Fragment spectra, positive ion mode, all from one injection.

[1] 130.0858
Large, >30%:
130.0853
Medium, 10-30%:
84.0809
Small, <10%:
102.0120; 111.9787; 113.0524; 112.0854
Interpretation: Likely formula C6H11NO2 ([M+H]+, ion C6H12NO2+). RT = 0.3 min.
Structure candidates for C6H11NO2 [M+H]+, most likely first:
- N-Methyl-L-proline, CN1CCCC1C(=O)O, p=0.25
- none of these, p=0.75
Annotated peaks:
- 84.0809 C5H10N+ loss of CH2O2
- 130.0853 precursor

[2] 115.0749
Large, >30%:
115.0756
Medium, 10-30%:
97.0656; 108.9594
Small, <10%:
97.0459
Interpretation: Likely formula C6H10O2 ([M+H]+, ion C6H11O2+). RT = 1.1 min.
Structure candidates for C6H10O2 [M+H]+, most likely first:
- Cyclopentanecarboxylic acid, O=C(O)C1CCCC1, p=0.08
- Gamma-Caprolactone, CCC1CCC(=O)O1, p=0.04
- Hexane-2,5-dione, CC(=O)CCC(C)=O, p=0.03
- none of these, p=0.85
Annotated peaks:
- 97.0656 C6H9O+ loss of H2O
- 115.0756 precursor

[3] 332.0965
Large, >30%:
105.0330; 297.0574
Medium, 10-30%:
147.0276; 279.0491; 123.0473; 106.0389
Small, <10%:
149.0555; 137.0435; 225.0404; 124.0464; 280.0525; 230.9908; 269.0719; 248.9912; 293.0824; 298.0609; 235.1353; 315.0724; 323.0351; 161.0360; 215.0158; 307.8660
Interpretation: Likely formula C13H14O9 ([M+NH4]+, ion C13H18NO9+). RT = 1.6 min.
Structure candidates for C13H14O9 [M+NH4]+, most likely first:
- 2-benzoyloxy-3,4,5-trihydroxyhexanedioic acid, O=C(OC(C(=O)O)C(O)C(O)C(O)C(=O)O)c1ccccc1, p=0.30
- none of these, p=0.70
Annotated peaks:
- 105.0330 C7H5O+
- 137.0435 C4H9O5+ loss of C9H9NO4
- 147.0276 C5H7O5+ loss of C8H11NO4
- 225.0404 C10H9O6+ loss of C3H9NO3
- 279.0491 C13H11O7+ loss of 2 H2O + NH3
- 297.0574 C13H13O8+ loss of H2O + NH3

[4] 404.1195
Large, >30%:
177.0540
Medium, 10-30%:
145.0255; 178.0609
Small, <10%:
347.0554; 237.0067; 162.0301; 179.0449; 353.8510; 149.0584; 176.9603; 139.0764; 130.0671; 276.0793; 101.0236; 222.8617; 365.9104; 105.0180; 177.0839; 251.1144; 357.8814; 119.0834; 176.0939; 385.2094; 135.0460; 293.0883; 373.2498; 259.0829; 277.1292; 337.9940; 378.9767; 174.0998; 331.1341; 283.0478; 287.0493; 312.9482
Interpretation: Ion formula C16H22NO11+; adduct and structure open. Another ion of the same compound would help confirm this. RT = 1.7 min.
Annotated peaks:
- 101.0236 C4H5O3+
- 105.0180 C3H5O4+
- 139.0764 C8H11O2+
- 149.0584 C9H9O2+
- 177.0540 C10H9O3+

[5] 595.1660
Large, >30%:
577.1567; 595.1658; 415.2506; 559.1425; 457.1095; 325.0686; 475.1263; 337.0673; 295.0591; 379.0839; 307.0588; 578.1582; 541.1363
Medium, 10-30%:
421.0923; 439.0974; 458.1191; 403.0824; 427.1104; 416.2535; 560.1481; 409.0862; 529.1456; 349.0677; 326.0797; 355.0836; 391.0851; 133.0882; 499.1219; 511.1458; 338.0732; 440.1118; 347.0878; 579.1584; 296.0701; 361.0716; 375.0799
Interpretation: Ion formula C27H31O15+; adduct and structure open. RT = 1.8 min.
Annotated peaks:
- 295.0591 C17H11O5+
- 307.0588 C18H11O5+
- 325.0686 C18H13O6+
- 337.0673 C19H13O6+
- 355.0836 C12H19O12+
- 379.0839 C14H19O12+
- 391.0851 C15H19O12+
- 403.0824 C16H19O12+ loss of C11H12O3
- 421.0923 C16H21O13+ loss of C11H10O2
- 427.1104 C15H23O14+ loss of C12H8O
- 457.1095 C23H21O10+ loss of C4H10O5
- 475.1263 C23H23O11+ loss of C4H8O4
- 499.1219 C25H23O11+ loss of C2H8O4
- 511.1458 C23H27O13+ loss of C4H4O2
- 541.1363 C27H25O12+ loss of 3 H2O
- 559.1425 C27H27O13+ loss of 2 H2O
- 577.1567 C27H29O14+ loss of H2O
- 595.1658 precursor

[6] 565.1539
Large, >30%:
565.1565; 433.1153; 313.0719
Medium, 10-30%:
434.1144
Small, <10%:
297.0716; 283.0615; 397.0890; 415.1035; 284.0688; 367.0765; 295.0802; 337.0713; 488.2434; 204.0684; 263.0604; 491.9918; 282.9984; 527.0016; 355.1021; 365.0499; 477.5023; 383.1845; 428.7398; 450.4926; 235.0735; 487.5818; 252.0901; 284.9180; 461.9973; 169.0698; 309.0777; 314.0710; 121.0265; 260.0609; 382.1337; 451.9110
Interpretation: Likely formula C26H28O14 ([M+H]+, ion C26H29O14+). RT = 2.3 min.
Annotated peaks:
- 121.0265 C7H5O2+
- 169.0698 C5H13O6+
- 235.0735 C16H11O2+
- 263.0604 C6H15O11+
- 283.0615 C16H11O5+
- 295.0802 C14H15O7+
- 309.0777 C11H17O10+
- 313.0719 C17H13O6+
- 337.0713 C19H13O6+
- 355.1021 C16H19O9+
- 365.0499 C16H13O10+
- 367.0765 C20H15O7+ loss of C6H14O7
- 397.0890 C21H17O8+ loss of C5H12O6
- 433.1153 C21H21O10+ loss of C5H8O4
- 565.1565 precursor

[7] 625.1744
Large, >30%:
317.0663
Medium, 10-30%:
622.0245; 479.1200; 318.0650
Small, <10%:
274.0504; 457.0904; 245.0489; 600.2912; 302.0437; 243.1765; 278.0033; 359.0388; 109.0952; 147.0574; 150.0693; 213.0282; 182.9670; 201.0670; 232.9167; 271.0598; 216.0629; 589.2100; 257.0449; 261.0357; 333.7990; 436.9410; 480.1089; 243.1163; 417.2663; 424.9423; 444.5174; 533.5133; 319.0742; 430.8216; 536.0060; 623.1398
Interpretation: Ion formula C28H33O16+; adduct and structure open. Class: Flavonoids. RT = 2.7 min.
Annotated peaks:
- 245.0489 C6H13O10+
- 257.0449 C14H9O5+
- 271.0598 C15H11O5+
- 317.0663 C16H13O7+
- 359.0388 C17H11O9+
- 479.1200 C22H23O12+ loss of C6H10O4

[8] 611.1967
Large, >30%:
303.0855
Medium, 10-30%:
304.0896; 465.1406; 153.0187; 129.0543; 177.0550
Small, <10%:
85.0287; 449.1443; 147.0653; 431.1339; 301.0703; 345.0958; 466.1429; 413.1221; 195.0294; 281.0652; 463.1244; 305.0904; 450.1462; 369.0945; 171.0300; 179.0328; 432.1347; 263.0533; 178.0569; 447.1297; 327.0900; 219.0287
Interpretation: C28H34O15, seen as [M+H]+. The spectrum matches Hesperidin, COc1ccc(C2CC(=O)c3c(O)cc(OC4OC(COC5OC(C)C(O)C(O)C5O)C(O)C(O)C4O)cc3O2)cc1O (MSI level 2). Alternative with the same formula: 7-[(2-O-alpha-L-Rhamnopyranosyl-beta-D-glucopyranosyl)oxy]-4',5-dihydroxy-3'-methoxyflavanone (COc1cc(C2CC(=O)c3c(O)cc(OC4OC(CO)C(O)C(O)C4OC4OC(C)C(O)C(O)C4O)cc3O2)ccc1O). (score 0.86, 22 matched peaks). RT = 2.8 min.
Annotated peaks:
- 85.0287 C4H5O2+
- 129.0543 C6H9O3+
- 147.0653 C6H11O4+
- 153.0187 C7H5O4+
- 177.0550 C10H9O3+
- 179.0328 C9H7O4+
- 195.0294 C9H7O5+
- 219.0287 C11H7O5+
- 263.0533 C13H11O6+
- 303.0855 C16H15O6+
- 345.0958 C18H17O7+
- 369.0945 C20H17O7+
- 413.1221 C22H21O8+ loss of C6H14O7
- 431.1339 C22H23O9+ loss of C6H12O6
- 449.1443 C22H25O10+ loss of C6H10O5
- 465.1406 C22H25O11+ loss of C6H10O4

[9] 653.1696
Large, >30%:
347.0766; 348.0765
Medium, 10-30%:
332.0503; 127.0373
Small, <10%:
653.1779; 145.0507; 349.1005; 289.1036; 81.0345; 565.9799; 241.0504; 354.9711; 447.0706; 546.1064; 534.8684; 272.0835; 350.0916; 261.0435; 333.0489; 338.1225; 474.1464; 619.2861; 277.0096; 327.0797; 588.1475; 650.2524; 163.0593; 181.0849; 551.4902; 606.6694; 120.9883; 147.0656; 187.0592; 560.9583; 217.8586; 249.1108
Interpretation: Likely formula C29H32O17 ([M+H]+, ion C29H33O17+). RT = 2.9 min.
Structure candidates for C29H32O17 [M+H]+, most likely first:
- COc1cc(-c2oc3c(OC)c(O)cc(O)c3c(=O)c2OC2OC(COC(=O)CC(C)(O)CC(=O)O)C(O)C(O)C2O)ccc1O, p=0.29
- COc1cc(-c2oc3cc(O)c(OC)c(O)c3c(=O)c2OC2OC(COC(=O)CC(C)(O)CC(=O)O)C(O)C(O)C2O)ccc1O (in silico), p=0.07
- none of these, p=0.64
Annotated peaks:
- 127.0373 C6H7O3+
- 347.0766 C17H15O8+

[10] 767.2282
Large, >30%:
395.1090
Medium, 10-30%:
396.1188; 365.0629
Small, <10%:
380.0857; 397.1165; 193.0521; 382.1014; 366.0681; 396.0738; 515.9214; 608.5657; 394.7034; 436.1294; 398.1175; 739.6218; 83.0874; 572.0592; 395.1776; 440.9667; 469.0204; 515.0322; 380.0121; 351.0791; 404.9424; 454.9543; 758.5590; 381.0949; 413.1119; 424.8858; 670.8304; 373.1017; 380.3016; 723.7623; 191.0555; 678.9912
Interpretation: Ion formula C40H40NaO14+; adduct and structure open. RT = 4.9 min

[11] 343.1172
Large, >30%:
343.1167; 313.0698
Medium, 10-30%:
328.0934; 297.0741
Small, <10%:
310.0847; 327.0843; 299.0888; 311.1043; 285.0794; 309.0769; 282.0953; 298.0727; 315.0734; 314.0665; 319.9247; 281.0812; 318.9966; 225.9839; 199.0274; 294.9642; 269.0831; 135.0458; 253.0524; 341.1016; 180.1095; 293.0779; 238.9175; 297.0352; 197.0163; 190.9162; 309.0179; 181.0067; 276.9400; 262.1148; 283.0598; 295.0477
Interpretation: Likely formula C19H18O6 ([M+H]+, ion C19H19O6+). Class: Flavonoids. RT = 5.3 min.
Annotated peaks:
- 281.0812 C17H13O4+ loss of C2H6O2
- 283.0598 C16H11O5+ loss of C3H8O
- 293.0779 C18H13O4+ loss of CH6O2
- 297.0741 C17H13O5+ loss of C2H6O
- 299.0888 C17H15O5+ loss of C2H4O
- 309.0769 C18H13O5+ loss of CH6O
- 313.0698 C17H13O6+ loss of C2H6
- 327.0843 C18H15O6+ loss of CH4
- 343.1167 precursor

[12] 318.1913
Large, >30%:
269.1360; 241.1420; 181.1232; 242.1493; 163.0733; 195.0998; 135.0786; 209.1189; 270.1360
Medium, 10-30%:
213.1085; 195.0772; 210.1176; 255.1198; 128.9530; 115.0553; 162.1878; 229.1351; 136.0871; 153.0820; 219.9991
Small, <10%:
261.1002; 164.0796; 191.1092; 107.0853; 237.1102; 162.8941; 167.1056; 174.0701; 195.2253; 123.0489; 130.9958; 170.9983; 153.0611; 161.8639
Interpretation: Likely formula C15H24O6 ([M+NH4]+, ion C15H28NO6+). RT = 5.7 min.
Annotated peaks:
- 107.0853 C8H11+
- 115.0553 C9H7+
- 130.9958 C4H3O5+ loss of C11H25NO
- 135.0786 C9H11O+ loss of C6H17NO5
- 163.0733 C10H11O2+ loss of C5H17NO4
- 167.1056 C10H15O2+ loss of C5H13NO4
- 181.1232 C11H17O2+ loss of C4H11NO4
- 237.1102 C13H17O4+ loss of C2H11NO2
- 241.1420 C13H21O4+ loss of C2H7NO2
- 255.1198 C13H19O5+ loss of C2H9NO
- 269.1360 C14H21O5+ loss of CH7NO

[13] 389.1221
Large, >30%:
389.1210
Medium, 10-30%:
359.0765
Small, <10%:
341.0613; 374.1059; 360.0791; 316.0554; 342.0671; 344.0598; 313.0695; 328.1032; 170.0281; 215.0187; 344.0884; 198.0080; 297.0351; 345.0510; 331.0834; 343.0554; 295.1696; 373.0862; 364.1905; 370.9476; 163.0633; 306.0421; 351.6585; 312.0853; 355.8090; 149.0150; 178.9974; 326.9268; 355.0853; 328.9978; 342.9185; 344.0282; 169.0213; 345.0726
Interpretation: Likely formula C20H20O8 ([M+H]+, ion C20H21O8+). Class: Flavonoids. RT = 6.0 min.
Annotated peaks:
- 215.0187 C8H7O7+ loss of C12H14O
- 313.0695 C17H13O6+ loss of C3H8O2
- 341.0613 C18H13O7+ loss of C2H8O
- 359.0765 C18H15O8+ loss of C2H6
- 389.1210 precursor

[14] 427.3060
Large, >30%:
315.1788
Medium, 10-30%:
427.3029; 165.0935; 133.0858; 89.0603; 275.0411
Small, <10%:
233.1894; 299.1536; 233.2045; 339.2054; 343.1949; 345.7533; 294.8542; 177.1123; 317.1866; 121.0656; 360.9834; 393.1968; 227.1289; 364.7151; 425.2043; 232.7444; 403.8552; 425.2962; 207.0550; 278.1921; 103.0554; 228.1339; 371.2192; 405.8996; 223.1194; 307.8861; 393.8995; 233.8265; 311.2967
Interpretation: Ion formula C24H43O6+; adduct and structure open. Another ion of the same compound would help confirm this. RT = 7.8 min.
Annotated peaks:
- 121.0656 C8H9O+
- 227.1289 C12H19O4+
- 315.1788 C16H27O6+ loss of C8H16

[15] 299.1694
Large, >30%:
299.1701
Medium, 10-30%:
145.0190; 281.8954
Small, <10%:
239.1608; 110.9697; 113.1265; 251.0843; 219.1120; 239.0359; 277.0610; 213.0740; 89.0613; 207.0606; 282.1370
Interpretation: Not annotated. RT = 8.0 min

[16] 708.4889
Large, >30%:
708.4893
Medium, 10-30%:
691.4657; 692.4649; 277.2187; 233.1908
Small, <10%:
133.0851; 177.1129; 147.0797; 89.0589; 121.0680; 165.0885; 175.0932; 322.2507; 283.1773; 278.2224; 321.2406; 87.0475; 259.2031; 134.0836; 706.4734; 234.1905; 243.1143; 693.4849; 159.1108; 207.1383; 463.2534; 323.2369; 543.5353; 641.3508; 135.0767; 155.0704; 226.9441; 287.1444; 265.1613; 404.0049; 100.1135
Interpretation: Likely formula C36H66O12 ([M+NH4]+, ion C36H70NO12+). RT = 8.1 min.
Structure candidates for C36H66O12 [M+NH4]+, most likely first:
- Octoxynol-11, CC(C)(C)CC(C)(C)c1ccc(OCCOCCOCCOCCOCCOCCOCCOCCOCCOCCOCCO)cc1, p=0.51
- CCCCCCCCc1ccc(OCCOCCOCCOCCOCCOCCOCCOCCOCCOCCOCCO)cc1, p=0.11
- none of these, p=0.38
Annotated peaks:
- 89.0589 C4H9O2+
- 133.0851 C6H13O3+
- 147.0797 C10H11O+
- 155.0704 C8H11O3+
- 177.1129 C8H17O4+
- 207.1383 C13H19O2+
- 243.1143 C19H15+
- 259.2031 C18H27O+
- 265.1613 C12H25O6+
- 287.1444 C21H19O+
- 321.2406 C20H33O3+
- 322.2507 C23H32N+
- 323.2369 C23H31O+
- 463.2534 C22H39O10+
- 691.4657 C36H67O12+ loss of NH3
- 708.4893 precursor

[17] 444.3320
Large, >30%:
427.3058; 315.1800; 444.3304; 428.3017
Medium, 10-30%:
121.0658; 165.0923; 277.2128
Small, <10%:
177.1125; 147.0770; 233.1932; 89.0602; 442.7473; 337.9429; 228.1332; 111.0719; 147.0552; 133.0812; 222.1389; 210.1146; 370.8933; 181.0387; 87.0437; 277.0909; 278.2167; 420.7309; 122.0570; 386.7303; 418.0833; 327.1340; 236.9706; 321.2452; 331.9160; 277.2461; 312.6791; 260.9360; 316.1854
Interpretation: Ion formula C24H46NO6+; adduct and structure open. RT = 8.1 min.
Annotated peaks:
- 87.0437 C4H7O2+
- 121.0658 C8H9O+
- 315.1800 C16H27O6+ loss of C8H19N
- 427.3058 C24H43O6+ loss of NH3
- 428.3017 C23H42NO6+ loss of CH4
- 444.3304 precursor

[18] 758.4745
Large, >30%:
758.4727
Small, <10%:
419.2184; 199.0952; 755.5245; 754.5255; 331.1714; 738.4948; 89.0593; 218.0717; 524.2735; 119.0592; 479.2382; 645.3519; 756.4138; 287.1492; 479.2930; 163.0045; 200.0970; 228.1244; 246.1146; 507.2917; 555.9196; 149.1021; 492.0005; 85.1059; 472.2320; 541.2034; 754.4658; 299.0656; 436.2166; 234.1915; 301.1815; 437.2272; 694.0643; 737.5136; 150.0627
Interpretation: Unassigned. RT = 9.1 min

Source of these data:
Organism or sample type: Citrus sinensis
Acquired on: maXis 4G
Study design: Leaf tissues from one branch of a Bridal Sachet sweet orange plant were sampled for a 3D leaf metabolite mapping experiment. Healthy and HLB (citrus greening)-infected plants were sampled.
Run details: extract: ethanol (100%); material: leaf
Data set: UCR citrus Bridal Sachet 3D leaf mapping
